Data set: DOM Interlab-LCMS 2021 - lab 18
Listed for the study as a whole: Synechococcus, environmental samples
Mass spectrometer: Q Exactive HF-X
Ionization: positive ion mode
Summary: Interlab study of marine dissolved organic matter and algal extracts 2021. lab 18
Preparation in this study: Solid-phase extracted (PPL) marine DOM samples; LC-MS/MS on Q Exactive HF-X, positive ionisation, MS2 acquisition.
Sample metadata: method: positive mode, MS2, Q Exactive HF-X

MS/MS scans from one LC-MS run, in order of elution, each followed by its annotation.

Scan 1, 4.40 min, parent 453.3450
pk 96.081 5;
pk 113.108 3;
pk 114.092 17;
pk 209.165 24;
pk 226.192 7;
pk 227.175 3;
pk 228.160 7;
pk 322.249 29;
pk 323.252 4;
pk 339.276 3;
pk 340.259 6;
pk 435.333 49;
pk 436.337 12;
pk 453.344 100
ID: Composition C24H45N4O4+; not identified further. Class: Lactams.
Peaks:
- m/z 96.081 C6H10N+
- m/z 113.108 C6H13N2+
- m/z 114.092 C6H12NO+
- m/z 209.165 C12H21N2O+
- m/z 226.192 C12H24N3O+
- m/z 227.175 C12H23N2O2+
- m/z 228.160 C12H22NO3+
- m/z 322.249 C18H32N3O2+ loss of C6H13NO2
- m/z 339.276 C18H35N4O2+ loss of C6H10O2
- m/z 340.259 C18H34N3O3+ loss of C6H11NO
- m/z 435.333 C24H43N4O3+ loss of H2O
- m/z 453.344 C24H45N4O4+ precursor

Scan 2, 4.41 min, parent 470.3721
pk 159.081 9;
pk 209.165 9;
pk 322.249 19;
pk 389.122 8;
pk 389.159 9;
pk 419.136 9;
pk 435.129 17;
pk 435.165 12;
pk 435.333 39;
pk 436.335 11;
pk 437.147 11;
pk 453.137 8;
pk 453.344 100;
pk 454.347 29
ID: Composition C24H48N5O4+; not identified further. This ion alone may not settle the call.
Peaks:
- m/z 159.081 C11H11O+
- m/z 209.165 C12H21N2O+
- m/z 322.249 C18H32N3O2+ loss of C6H16N2O2
- m/z 435.333 C24H43N4O3+ loss of H2O + NH3
- m/z 453.344 C24H45N4O4+ loss of NH3

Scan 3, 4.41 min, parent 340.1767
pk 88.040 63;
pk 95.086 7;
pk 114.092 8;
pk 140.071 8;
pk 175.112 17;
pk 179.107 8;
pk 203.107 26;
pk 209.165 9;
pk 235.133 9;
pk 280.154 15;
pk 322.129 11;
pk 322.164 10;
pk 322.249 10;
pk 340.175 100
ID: Composition C17H26NO6+; not identified further.
Peaks:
- m/z 88.040 C3H6NO2+
- m/z 95.086 C7H11+
- m/z 114.092 C6H12NO+
- m/z 140.071 C7H10NO2+
- m/z 175.112 C12H15O+ loss of C5H11NO5
- m/z 179.107 C11H15O2+ loss of C6H11NO4
- m/z 203.107 C13H15O2+ loss of C4H11NO4
- m/z 235.133 C14H19O3+ loss of C3H7NO3
- m/z 280.154 C15H22NO4+ loss of C2H4O2
- m/z 322.164 C17H24NO5+ loss of H2O
- m/z 340.175 C17H26NO6+ precursor

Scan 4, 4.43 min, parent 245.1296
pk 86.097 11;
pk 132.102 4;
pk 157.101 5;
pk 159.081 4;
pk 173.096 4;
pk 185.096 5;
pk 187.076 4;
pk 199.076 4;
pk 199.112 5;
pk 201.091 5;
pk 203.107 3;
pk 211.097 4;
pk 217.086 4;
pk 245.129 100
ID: Composition C14H17N2O2+; not identified further.
Peaks:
- m/z 86.097 C5H12N+ loss of C9H5NO2
- m/z 157.101 C12H13+ loss of C2H4N2O2
- m/z 159.081 C11H11O+ loss of C3H6N2O
- m/z 173.096 C12H13O+ loss of C2H4N2O
- m/z 185.096 C13H13O+ loss of CH4N2O
- m/z 187.076 C12H11O2+ loss of C2H6N2
- m/z 199.076 C13H11O2+ loss of CH6N2
- m/z 201.091 C13H13O2+ loss of CH4N2
- m/z 203.107 C13H15O2+ loss of CH2N2
- m/z 245.129 C14H17N2O2+ precursor

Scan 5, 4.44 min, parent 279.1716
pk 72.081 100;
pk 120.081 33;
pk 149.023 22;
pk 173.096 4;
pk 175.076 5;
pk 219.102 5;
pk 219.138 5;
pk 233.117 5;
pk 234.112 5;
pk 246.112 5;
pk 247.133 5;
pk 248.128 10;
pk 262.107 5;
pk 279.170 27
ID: Ion C15H23N2O3+, likely [M+H]+ of C15H22N2O3; structure open.
Peaks:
- m/z 72.081 C4H10N+
- m/z 120.081 C8H10N+ loss of C7H13NO3
- m/z 149.023 C8H5O3+ loss of C7H18N2
- m/z 173.096 C12H13O+ loss of C3H10N2O2
- m/z 175.076 C11H11O2+ loss of C4H12N2O
- m/z 219.102 C13H15O3+ loss of C2H8N2
- m/z 219.138 C14H19O2+ loss of CH4N2O
- m/z 233.117 C14H17O3+ loss of CH6N2
- m/z 234.112 C13H16NO3+ loss of C2H7N
- m/z 248.128 C14H18NO3+ loss of CH5N
- m/z 279.170 C15H23N2O3+ precursor

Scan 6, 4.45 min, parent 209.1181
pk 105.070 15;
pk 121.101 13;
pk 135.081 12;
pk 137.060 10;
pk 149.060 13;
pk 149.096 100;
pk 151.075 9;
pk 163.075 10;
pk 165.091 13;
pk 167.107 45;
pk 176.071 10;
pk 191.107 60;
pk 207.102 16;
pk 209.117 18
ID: Composition C12H17O3+; not identified further.
Peaks:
- m/z 105.070 C8H9+ loss of C4H8O3
- m/z 135.081 C9H11O+ loss of C3H6O2
- m/z 137.060 C8H9O2+ loss of C4H8O
- m/z 149.060 C9H9O2+ loss of C3H8O
- m/z 149.096 C10H13O+ loss of C2H4O2
- m/z 151.075 C9H11O2+ loss of C3H6O
- m/z 163.075 C10H11O2+ loss of C2H6O
- m/z 165.091 C10H13O2+ loss of C2H4O
- m/z 167.107 C10H15O2+ loss of C2H2O
- m/z 191.107 C12H15O2+ loss of H2O
- m/z 209.117 C12H17O3+ precursor

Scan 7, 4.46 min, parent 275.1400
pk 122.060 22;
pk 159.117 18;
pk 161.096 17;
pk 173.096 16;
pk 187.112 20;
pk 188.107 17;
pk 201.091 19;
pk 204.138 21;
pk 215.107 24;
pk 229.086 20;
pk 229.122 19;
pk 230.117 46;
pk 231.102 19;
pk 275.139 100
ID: Best ion formula, uncertain: C15H19N2O3+.
Peaks:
- m/z 122.060 C7H8NO+ loss of C8H11NO2
- m/z 159.117 C12H15+ loss of C3H4N2O3
- m/z 161.096 C11H13O+ loss of C4H6N2O2
- m/z 173.096 C12H13O+ loss of C3H6N2O2
- m/z 187.112 C13H15O+ loss of C2H4N2O2
- m/z 188.107 C12H14NO+ loss of C3H5NO2
- m/z 201.091 C13H13O2+ loss of C2H6N2O
- m/z 204.138 C13H18NO+ loss of C2HNO2
- m/z 215.107 C14H15O2+ loss of CH4N2O
- m/z 229.086 C14H13O3+ loss of CH6N2
- m/z 230.117 C14H16NO2+ loss of CH3NO
- m/z 231.102 C14H15O3+ loss of CH4N2
- m/z 275.139 C15H19N2O3+ precursor

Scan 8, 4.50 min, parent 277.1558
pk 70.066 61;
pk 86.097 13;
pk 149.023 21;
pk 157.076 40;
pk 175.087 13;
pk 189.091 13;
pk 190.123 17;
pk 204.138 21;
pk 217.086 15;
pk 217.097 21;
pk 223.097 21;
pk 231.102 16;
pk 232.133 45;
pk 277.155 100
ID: Best ion formula, uncertain: C15H21N2O3+.
Peaks:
- m/z 70.066 C4H8N+
- m/z 86.097 C5H12N+ loss of C10H9NO3
- m/z 149.023 C8H5O3+ loss of C7H16N2
- m/z 157.076 C10H9N2+ loss of C5H12O3
- m/z 175.087 C10H11N2O+ loss of C5H10O2
- m/z 189.091 C12H13O2+ loss of C3H8N2O
- m/z 190.123 C12H16NO+ loss of C3H5NO2
- m/z 204.138 C13H18NO+ loss of C2H3NO2
- m/z 217.086 C13H13O3+ loss of C2H8N2
- m/z 217.097 C12H13N2O2+ loss of C3H8O
- m/z 231.102 C14H15O3+ loss of CH6N2
- m/z 232.133 C14H18NO2+ loss of CH3NO
- m/z 277.155 C15H21N2O3+ precursor

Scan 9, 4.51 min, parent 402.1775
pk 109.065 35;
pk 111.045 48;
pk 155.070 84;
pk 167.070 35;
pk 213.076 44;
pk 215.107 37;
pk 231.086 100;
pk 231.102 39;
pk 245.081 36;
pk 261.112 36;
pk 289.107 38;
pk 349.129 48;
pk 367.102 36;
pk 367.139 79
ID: Composition C18H28NO9+; not identified further.
Peaks:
- m/z 109.065 C7H9O+
- m/z 111.045 C6H7O2+
- m/z 155.070 C8H11O3+
- m/z 167.070 C9H11O3+
- m/z 213.076 C10H13O5+ loss of C8H15NO4
- m/z 215.107 C14H15O2+ loss of C4H13NO7
- m/z 231.086 C10H15O6+ loss of C8H13NO3
- m/z 261.112 C15H17O4+ loss of C3H11NO5
- m/z 289.107 C16H17O5+ loss of C2H11NO4
- m/z 349.129 C18H21O7+ loss of 2 H2O + NH3
- m/z 367.139 C18H23O8+ loss of H2O + NH3

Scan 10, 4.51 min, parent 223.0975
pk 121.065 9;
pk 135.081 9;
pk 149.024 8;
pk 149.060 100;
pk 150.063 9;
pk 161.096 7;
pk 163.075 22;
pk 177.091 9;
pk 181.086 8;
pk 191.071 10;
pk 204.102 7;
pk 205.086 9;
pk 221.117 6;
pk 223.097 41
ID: Composition C12H15O4+; not identified further.
Peaks:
- m/z 121.065 C8H9O+ loss of C4H6O3
- m/z 135.081 C9H11O+ loss of C3H4O3
- m/z 149.024 C8H5O3+ loss of C4H10O
- m/z 149.060 C9H9O2+ loss of C3H6O2
- m/z 161.096 C11H13O+ loss of CH2O3
- m/z 163.075 C10H11O2+ loss of C2H4O2
- m/z 177.091 C11H13O2+ loss of CH2O2
- m/z 181.086 C10H13O3+ loss of C2H2O
- m/z 191.071 C11H11O3+ loss of CH4O
- m/z 205.086 C12H13O3+ loss of H2O
- m/z 223.097 C12H15O4+ precursor

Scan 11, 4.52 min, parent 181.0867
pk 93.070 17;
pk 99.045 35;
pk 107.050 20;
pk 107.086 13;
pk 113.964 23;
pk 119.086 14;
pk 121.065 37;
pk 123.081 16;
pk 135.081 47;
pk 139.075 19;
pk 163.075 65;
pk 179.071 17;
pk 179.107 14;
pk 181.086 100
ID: Precursor ion composition C10H13O3+; no structure assigned.
Peaks:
- m/z 93.070 C7H9+ loss of C3H4O3
- m/z 99.045 C5H7O2+ loss of C5H6O
- m/z 107.050 C7H7O+ loss of C3H6O2
- m/z 107.086 C8H11+ loss of C2H2O3
- m/z 119.086 C9H11+ loss of CH2O3
- m/z 121.065 C8H9O+ loss of C2H4O2
- m/z 123.081 C8H11O+ loss of C2H2O2
- m/z 135.081 C9H11O+ loss of CH2O2
- m/z 139.075 C8H11O2+ loss of C2H2O
- m/z 163.075 C10H11O2+ loss of H2O
- m/z 181.086 C10H13O3+ precursor

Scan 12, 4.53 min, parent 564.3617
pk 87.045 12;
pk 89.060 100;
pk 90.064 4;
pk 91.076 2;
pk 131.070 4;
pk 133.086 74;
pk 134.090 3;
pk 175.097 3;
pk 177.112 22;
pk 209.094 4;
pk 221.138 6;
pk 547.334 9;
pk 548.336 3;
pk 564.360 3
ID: Neutral formula C24H50O13 ([M+NH4]+); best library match dodecaethylene glycol, SMILES OCCOCCOCCOCCOCCOCCOCCOCCOCCOCCOCCOCCO. (Organooxygen compounds).
Peaks:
- m/z 87.045 C4H7O2+
- m/z 89.060 C4H9O2+ (piece *CCOCCO)
- m/z 91.076 C4H11O2+ (piece *CCOCCO)
- m/z 131.070 C6H11O3+
- m/z 133.086 C6H13O3+ (piece *CCOCCOCCO)
- m/z 175.097 C8H15O4+
- m/z 177.112 C8H17O4+ (piece *CCOCCOCCOCCO)
- m/z 221.138 C10H21O5+ (piece *CCOCCOCCOCCOCCO)
- m/z 547.334 C24H51O13+ loss of NH3
- m/z 564.360 C24H54NO13+ precursor

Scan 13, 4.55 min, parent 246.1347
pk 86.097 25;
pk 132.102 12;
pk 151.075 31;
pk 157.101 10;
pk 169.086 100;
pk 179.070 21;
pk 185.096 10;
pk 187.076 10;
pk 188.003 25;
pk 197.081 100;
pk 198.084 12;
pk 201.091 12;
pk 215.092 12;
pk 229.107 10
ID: Composition C11H20NO5+; not identified further.
Peaks:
- m/z 151.075 C9H11O2+ loss of C2H9NO3
- m/z 169.086 C9H13O3+ loss of C2H7NO2
- m/z 179.070 C10H11O3+ loss of CH9NO2
- m/z 197.081 C10H13O4+ loss of CH7NO
- m/z 215.092 C10H15O5+ loss of CH5N
- m/z 229.107 C11H17O5+ loss of NH3

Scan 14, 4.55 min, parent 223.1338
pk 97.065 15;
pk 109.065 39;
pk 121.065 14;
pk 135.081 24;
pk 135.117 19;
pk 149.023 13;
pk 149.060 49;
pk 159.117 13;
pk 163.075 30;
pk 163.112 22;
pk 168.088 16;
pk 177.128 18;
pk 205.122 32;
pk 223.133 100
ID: Composition C13H19O3+; not identified further.
Peaks:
- m/z 97.065 C6H9O+ loss of C7H10O2
- m/z 109.065 C7H9O+ loss of C6H10O2
- m/z 121.065 C8H9O+ loss of C5H10O2
- m/z 135.081 C9H11O+ loss of C4H8O2
- m/z 135.117 C10H15+ loss of C3H4O3
- m/z 149.060 C9H9O2+ loss of C4H10O
- m/z 159.117 C12H15+ loss of CH2O2 + H2O
- m/z 163.075 C10H11O2+ loss of C3H8O
- m/z 163.112 C11H15O+ loss of C2H4O2
- m/z 177.128 C12H17O+ loss of CH2O2
- m/z 205.122 C13H17O2+ loss of H2O
- m/z 223.133 C13H19O3+ precursor

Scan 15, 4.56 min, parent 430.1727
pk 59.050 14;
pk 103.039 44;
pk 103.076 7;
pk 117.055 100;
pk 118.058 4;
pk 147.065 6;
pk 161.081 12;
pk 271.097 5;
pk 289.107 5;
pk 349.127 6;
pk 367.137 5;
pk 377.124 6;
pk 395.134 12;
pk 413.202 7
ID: Composition C19H28NO10+; not identified further.
Peaks:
- m/z 59.050 C3H7O+
- m/z 103.039 C4H7O3+
- m/z 103.076 C5H11O2+
- m/z 117.055 C5H9O3+
- m/z 147.065 C6H11O4+
- m/z 161.081 C7H13O4+
- m/z 271.097 C16H15O4+ loss of C3H13NO6
- m/z 289.107 C16H17O5+ loss of C3H11NO5
- m/z 377.124 C19H21O8+ loss of 2 H2O + NH3
- m/z 395.134 C19H23O9+ loss of H2O + NH3

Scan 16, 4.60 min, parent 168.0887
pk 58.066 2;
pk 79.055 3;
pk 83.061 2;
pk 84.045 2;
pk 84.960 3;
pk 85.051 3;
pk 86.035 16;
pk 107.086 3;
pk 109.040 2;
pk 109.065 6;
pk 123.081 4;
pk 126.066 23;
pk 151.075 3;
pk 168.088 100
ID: Ion C6H10N5O+, likely [M+H]+ of C6H9N5O; structure open. Class: Triazines.
Chance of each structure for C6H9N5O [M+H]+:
- n-cyclopropylammeline, Nc1nc(O)nc(NC2CC2)n1 0.26
- not listed 0.74
Peaks:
- m/z 58.066 C3H8N+ loss of C3H2N4O
- m/z 83.061 C4H7N2+ loss of C2H3N3O
- m/z 84.045 C4H6NO+ loss of C2H4N4
- m/z 109.040 C5H5N2O+ loss of CH5N3
- m/z 126.066 C5H8N3O+ loss of CH2N2
- m/z 168.088 C6H10N5O+ precursor

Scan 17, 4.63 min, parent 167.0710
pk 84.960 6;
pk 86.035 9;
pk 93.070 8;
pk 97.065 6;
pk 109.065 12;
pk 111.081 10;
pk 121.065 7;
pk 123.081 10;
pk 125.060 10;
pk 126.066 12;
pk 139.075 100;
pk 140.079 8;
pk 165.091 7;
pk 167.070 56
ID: Composition C9H11O3+; not identified further.
Peaks:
- m/z 93.070 C7H9+ loss of C2H2O3
- m/z 97.065 C6H9O+ loss of C3H2O2
- m/z 109.065 C7H9O+ loss of C2H2O2
- m/z 111.081 C7H11O+ loss of C2O2
- m/z 121.065 C8H9O+ loss of CH2O2
- m/z 123.081 C8H11O+ loss of CO2
- m/z 125.060 C7H9O2+ loss of C2H2O
- m/z 139.075 C8H11O2+ loss of CO
- m/z 167.070 C9H11O3+ precursor

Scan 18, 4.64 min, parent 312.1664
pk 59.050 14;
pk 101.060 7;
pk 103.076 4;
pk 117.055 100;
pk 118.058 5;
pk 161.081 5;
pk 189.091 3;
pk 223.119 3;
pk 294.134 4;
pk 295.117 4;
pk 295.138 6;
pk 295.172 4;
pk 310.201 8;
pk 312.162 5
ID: Ion C12H26NO8+, likely [M+NH4]+ of C12H22O8; structure open. Class: Carboxylic acids and derivatives.
Peaks:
- m/z 59.050 C3H7O+
- m/z 101.060 C5H9O2+
- m/z 103.076 C5H11O2+
- m/z 117.055 C5H9O3+ loss of C7H17NO5
- m/z 161.081 C7H13O4+ loss of C5H13NO4
- m/z 295.138 C12H23O8+ loss of NH3
- m/z 312.162 C12H26NO8+ precursor

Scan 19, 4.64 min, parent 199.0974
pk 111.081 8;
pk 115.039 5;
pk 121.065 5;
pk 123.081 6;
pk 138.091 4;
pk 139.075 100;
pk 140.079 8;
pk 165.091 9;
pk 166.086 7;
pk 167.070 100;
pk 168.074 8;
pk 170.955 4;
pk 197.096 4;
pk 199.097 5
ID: Composition C10H15O4+; not identified further.
Peaks:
- m/z 111.081 C7H11O+ loss of C3H4O3
- m/z 115.039 C5H7O3+ loss of C5H8O
- m/z 121.065 C8H9O+ loss of C2H6O3
- m/z 123.081 C8H11O+ loss of C2H4O3
- m/z 139.075 C8H11O2+ loss of C2H4O2
- m/z 167.070 C9H11O3+ loss of CH4O
- m/z 199.097 C10H15O4+ precursor

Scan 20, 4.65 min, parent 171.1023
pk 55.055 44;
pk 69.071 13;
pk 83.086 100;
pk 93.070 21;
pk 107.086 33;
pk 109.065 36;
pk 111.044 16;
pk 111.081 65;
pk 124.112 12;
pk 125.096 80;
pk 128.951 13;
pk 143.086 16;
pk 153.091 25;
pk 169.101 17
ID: Composition C9H15O3+; not identified further.
Peaks:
- m/z 55.055 C4H7+ loss of C5H8O3
- m/z 69.071 C5H9+ loss of C4H6O3
- m/z 83.086 C6H11+ loss of C3H4O3
- m/z 93.070 C7H9+ loss of C2H6O3
- m/z 107.086 C8H11+ loss of CH2O2 + H2O
- m/z 109.065 C7H9O+ loss of C2H6O2
- m/z 111.044 C6H7O2+ loss of C3H8O
- m/z 111.081 C7H11O+ loss of C2H4O2
- m/z 125.096 C8H13O+ loss of CH2O2
- m/z 153.091 C9H13O2+ loss of H2O

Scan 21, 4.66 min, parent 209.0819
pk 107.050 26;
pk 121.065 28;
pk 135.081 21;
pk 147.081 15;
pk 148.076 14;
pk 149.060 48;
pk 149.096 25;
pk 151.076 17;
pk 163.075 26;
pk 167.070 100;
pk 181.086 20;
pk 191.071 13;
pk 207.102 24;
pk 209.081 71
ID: Composition C11H13O4+; not identified further.
Peaks:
- m/z 107.050 C7H7O+ loss of C4H6O3
- m/z 121.065 C8H9O+ loss of C3H4O3
- m/z 135.081 C9H11O+ loss of C2H2O3
- m/z 147.081 C10H11O+ loss of CH2O3
- m/z 149.060 C9H9O2+ loss of C2H4O2
- m/z 151.076 C9H11O2+ loss of C2H2O2
- m/z 163.075 C10H11O2+ loss of CH2O2
- m/z 167.070 C9H11O3+ loss of C2H2O
- m/z 181.086 C10H13O3+ loss of CO
- m/z 191.071 C11H11O3+ loss of H2O
- m/z 209.081 C11H13O4+ precursor

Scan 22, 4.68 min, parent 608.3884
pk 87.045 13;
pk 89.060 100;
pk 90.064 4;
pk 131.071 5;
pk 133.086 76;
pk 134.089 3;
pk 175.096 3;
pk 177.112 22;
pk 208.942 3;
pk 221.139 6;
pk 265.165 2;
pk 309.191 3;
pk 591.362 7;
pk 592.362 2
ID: [M+NH4]+ of C26H54O14. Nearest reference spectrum HO-PEG13-OH, OCCOCCOCCOCCOCCOCCOCCOCCOCCOCCOCCOCCOCCO; the fit is partial, so an isomer is as likely.
Peaks:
- m/z 87.045 C4H7O2+
- m/z 89.060 C4H9O2+
- m/z 133.086 C6H13O3+
- m/z 177.112 C8H17O4+
- m/z 221.139 C10H21O5+
- m/z 265.165 C12H25O6+
- m/z 309.191 C14H29O7+

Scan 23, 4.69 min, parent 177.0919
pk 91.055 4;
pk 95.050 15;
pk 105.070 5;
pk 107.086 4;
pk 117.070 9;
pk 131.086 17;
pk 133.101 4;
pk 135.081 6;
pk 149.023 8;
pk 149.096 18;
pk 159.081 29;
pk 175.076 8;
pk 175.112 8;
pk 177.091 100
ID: Composition C11H13O2+; not identified further.
Peaks:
- m/z 91.055 C7H7+ loss of C4H6O2
- m/z 95.050 C6H7O+ loss of C5H6O
- m/z 105.070 C8H9+ loss of C3H4O2
- m/z 107.086 C8H11+ loss of C3H2O2
- m/z 117.070 C9H9+ loss of C2H4O2
- m/z 131.086 C10H11+ loss of CH2O2
- m/z 133.101 C10H13+ loss of CO2
- m/z 135.081 C9H11O+ loss of C2H2O
- m/z 149.096 C10H13O+ loss of CO
- m/z 159.081 C11H11O+ loss of H2O
- m/z 177.091 C11H13O2+ precursor

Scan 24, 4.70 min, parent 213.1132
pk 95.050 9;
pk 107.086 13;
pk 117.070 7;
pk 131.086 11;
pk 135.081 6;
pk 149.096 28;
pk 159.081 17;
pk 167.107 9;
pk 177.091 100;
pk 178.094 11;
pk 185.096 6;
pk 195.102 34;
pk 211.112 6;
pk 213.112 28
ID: Composition C11H17O4+; not identified further.
Peaks:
- m/z 95.050 C6H7O+ loss of C5H10O3
- m/z 107.086 C8H11+ loss of C3H6O4
- m/z 117.070 C9H9+ loss of C2H8O4
- m/z 131.086 C10H11+ loss of CH6O4
- m/z 135.081 C9H11O+ loss of C2H6O3
- m/z 149.096 C10H13O+ loss of CH2O2 + H2O
- m/z 159.081 C11H11O+ loss of 3 H2O
- m/z 167.107 C10H15O2+ loss of CH2O2
- m/z 177.091 C11H13O2+ loss of 2 H2O
- m/z 195.102 C11H15O3+ loss of H2O
- m/z 213.112 C11H17O4+ precursor

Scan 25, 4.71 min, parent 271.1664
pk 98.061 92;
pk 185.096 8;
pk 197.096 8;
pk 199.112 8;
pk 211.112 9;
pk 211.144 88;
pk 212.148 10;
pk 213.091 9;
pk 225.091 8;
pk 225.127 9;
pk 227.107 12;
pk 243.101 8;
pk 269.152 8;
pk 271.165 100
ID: Composition C13H23N2O4+; not identified further. This ion alone may not settle the call.
Peaks:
- m/z 98.061 C5H8NO+ loss of C8H15NO3
- m/z 211.144 C11H19N2O2+ loss of C2H4O2
- m/z 271.165 C13H23N2O4+ precursor

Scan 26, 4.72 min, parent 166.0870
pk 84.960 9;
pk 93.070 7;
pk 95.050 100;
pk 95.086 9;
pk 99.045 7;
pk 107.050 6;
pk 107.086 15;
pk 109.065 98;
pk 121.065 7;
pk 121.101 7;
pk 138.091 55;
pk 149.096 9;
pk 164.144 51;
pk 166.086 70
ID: Composition C9H12NO2+; not identified further.
Peaks:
- m/z 93.070 C7H9+ loss of C2H3NO2
- m/z 95.050 C6H7O+ loss of C3H5NO
- m/z 95.086 C7H11+ loss of C2HNO2
- m/z 99.045 C5H7O2+ loss of C4H5N
- m/z 107.050 C7H7O+ loss of C2H5NO
- m/z 107.086 C8H11+ loss of CHNO2
- m/z 109.065 C7H9O+ loss of C2H3NO
- m/z 121.065 C8H9O+ loss of CH3NO
- m/z 138.091 C8H12NO+ loss of CO
- m/z 166.086 C9H12NO2+ precursor

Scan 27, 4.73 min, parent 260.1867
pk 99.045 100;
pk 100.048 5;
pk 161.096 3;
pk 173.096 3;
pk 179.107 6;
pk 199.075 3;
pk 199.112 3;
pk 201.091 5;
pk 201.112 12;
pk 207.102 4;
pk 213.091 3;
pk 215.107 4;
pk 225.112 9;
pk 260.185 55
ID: Composition C13H26NO4+; not identified further.
Peaks:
- m/z 99.045 C5H7O2+ loss of C8H19NO2
- m/z 179.107 C11H15O2+ loss of C2H11NO2
- m/z 201.112 C10H17O4+ loss of C3H9N
- m/z 260.185 C13H26NO4+ precursor

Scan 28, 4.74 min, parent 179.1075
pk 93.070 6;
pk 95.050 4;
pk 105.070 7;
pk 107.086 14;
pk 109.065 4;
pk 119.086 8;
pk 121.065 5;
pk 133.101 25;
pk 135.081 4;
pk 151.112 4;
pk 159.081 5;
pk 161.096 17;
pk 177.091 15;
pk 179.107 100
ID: Composition C11H15O2+; not identified further.
Peaks:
- m/z 93.070 C7H9+ loss of C4H6O2
- m/z 95.050 C6H7O+ loss of C5H8O
- m/z 105.070 C8H9+ loss of C3H6O2
- m/z 107.086 C8H11+ loss of C3H4O2
- m/z 109.065 C7H9O+ loss of C4H6O
- m/z 119.086 C9H11+ loss of C2H4O2
- m/z 121.065 C8H9O+ loss of C3H6O
- m/z 133.101 C10H13+ loss of CH2O2
- m/z 135.081 C9H11O+ loss of C2H4O
- m/z 151.112 C10H15O+ loss of CO
- m/z 161.096 C11H13O+ loss of H2O
- m/z 179.107 C11H15O2+ precursor

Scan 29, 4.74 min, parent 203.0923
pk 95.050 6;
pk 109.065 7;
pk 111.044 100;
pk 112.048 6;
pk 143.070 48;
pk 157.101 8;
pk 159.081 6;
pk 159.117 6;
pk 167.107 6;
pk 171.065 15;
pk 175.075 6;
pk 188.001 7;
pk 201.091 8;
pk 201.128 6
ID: Composition C9H15O5+; not identified further. This ion alone may not settle the call.
Peaks:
- m/z 95.050 C6H7O+ loss of C3H8O4
- m/z 109.065 C7H9O+ loss of C2H6O4
- m/z 111.044 C6H7O2+ loss of C3H8O3
- m/z 143.070 C7H11O3+ loss of C2H4O2
- m/z 171.065 C8H11O4+ loss of CH4O

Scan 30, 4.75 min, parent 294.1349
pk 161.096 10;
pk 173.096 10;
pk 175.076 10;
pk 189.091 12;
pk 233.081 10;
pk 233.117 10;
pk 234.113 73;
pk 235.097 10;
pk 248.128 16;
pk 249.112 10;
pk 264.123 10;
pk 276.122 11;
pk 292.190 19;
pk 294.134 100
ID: Composition C15H20NO5+; not identified further.
Peaks:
- m/z 161.096 C11H13O+ loss of C4H7NO4
- m/z 173.096 C12H13O+ loss of C3H7NO4
- m/z 175.076 C11H11O2+ loss of C4H9NO3
- m/z 189.091 C12H13O2+ loss of C3H7NO3
- m/z 233.081 C13H13O4+ loss of C2H7NO
- m/z 233.117 C14H17O3+ loss of CH3NO2
- m/z 234.113 C13H16NO3+ loss of C2H4O2
- m/z 235.097 C13H15O4+ loss of C2H5NO
- m/z 248.128 C14H18NO3+ loss of CH2O2
- m/z 249.112 C14H17O4+ loss of CH3NO
- m/z 264.123 C14H18NO4+ loss of CH2O
- m/z 276.122 C15H18NO4+ loss of H2O
- m/z 294.134 C15H20NO5+ precursor
